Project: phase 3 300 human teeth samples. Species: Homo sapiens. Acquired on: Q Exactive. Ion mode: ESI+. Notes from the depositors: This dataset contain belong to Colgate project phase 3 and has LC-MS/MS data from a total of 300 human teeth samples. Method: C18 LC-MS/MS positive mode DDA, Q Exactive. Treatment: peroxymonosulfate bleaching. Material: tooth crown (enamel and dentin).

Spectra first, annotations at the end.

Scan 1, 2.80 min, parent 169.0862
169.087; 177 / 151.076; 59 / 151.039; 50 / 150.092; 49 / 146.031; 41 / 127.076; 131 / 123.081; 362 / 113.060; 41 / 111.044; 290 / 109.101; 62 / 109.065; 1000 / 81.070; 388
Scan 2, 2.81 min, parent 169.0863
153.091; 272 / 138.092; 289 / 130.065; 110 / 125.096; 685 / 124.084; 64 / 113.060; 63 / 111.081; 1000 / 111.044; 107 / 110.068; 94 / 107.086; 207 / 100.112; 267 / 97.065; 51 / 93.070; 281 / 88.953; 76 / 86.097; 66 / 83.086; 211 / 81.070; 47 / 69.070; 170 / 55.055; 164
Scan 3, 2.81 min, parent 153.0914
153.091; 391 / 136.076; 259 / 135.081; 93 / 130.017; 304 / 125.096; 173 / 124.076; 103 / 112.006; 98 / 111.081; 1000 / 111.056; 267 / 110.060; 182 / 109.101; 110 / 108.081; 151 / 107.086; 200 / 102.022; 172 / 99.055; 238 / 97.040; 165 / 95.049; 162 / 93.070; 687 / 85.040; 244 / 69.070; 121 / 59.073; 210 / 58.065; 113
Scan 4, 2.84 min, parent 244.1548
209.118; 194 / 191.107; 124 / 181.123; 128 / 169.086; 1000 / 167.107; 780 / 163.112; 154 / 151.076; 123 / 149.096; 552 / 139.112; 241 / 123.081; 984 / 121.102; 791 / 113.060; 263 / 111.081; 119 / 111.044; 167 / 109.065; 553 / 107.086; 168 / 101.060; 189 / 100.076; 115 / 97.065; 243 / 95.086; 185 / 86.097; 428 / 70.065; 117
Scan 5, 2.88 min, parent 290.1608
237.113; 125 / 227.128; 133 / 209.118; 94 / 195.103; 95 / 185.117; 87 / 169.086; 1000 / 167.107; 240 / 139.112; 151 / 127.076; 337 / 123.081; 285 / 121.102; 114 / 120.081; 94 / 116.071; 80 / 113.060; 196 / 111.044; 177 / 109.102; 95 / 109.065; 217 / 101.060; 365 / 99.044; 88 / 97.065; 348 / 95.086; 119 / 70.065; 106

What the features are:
1 (169.0862): The ion is C9H13O3+.
Fragment ions: 81.070 C6H9+ (loss of C3H4O3); 109.065 C7H9O+ (loss of C2H4O2); 111.044 C6H7O2+ (loss of C3H6O); 113.060 C6H9O2+ (loss of C3H4O); 123.081 C8H11O+ (loss of CH2O2); 127.076 C7H11O2+ (loss of C2H2O); 151.076 C9H11O2+ (loss of H2O); 169.087 C9H13O3+ (precursor)
2 (169.0863): The ion is C9H13O3+. (p = 1.00).
Fragment ions: 55.055 C4H7+; 69.070 C5H9+; 81.070 C6H9+ (loss of C3H4O3); 83.086 C6H11+ (loss of C3H2O3); 93.070 C7H9+ (loss of C2H4O3); 97.065 C6H9O+ (loss of C3H4O2); 107.086 C8H11+ (loss of CH2O3); 111.044 C6H7O2+ (loss of C3H6O); 111.081 C7H11O+ (loss of C2H2O2); 113.060 C6H9O2+ (loss of C3H4O); 125.096 C8H13O+ (loss of CO2)
3 (153.0914): The ion is C9H13O2+. (p = 1.00).
Fragment ions: 69.070 C5H9+ (loss of C4H4O2); 93.070 C7H9+ (loss of C2H4O2); 95.049 C6H7O+ (loss of C3H6O); 107.086 C8H11+ (loss of CH2O2); 109.101 C8H13+ (loss of CO2); 111.081 C7H11O+ (loss of C2H2O); 125.096 C8H13O+ (loss of CO); 135.081 C9H11O+ (loss of H2O); 153.091 C9H13O2+ (precursor)
4 (244.1548): The ion is C12H22NO4+.
Fragment ions: 95.086 C7H11+; 97.065 C6H9O+; 101.060 C5H9O2+; 107.086 C8H11+; 109.065 C7H9O+; 111.044 C6H7O2+; 111.081 C7H11O+; 113.060 C6H9O2+; 121.102 C9H13+; 123.081 C8H11O+; 139.112 C9H15O+; 149.096 C10H13O+ (loss of C2H9NO3); 151.076 C9H11O2+ (loss of C3H11NO2); 163.112 C11H15O+ (loss of CH7NO3); 167.107 C10H15O2+ (loss of C2H7NO2); 169.086 C9H13O3+ (loss of C3H9NO); 181.123 C11H17O2+ (loss of CH5NO2); 191.107 C12H15O2+ (loss of 2 H2O + NH3); 209.118 C12H17O3+ (loss of H2O + NH3)
5 (290.1608): Likely formula C13H20O6 ([M+NH4]+, ion C13H24NO6+). (p = 0.91).
Fragment ions: 95.086 C7H11+; 97.065 C6H9O+; 99.044 C5H7O2+; 101.060 C5H9O2+; 109.065 C7H9O+; 109.102 C8H13+; 111.044 C6H7O2+; 113.060 C6H9O2+; 121.102 C9H13+; 123.081 C8H11O+; 127.076 C7H11O2+; 139.112 C9H15O+; 167.107 C10H15O2+; 169.086 C9H13O3+; 185.117 C10H17O3+; 195.103 C11H15O3+ (loss of C2H9NO3); 209.118 C12H17O3+ (loss of CH7NO3); 227.128 C12H19O4+ (loss of CH5NO2); 237.113 C13H17O4+ (loss of 2 H2O + NH3)
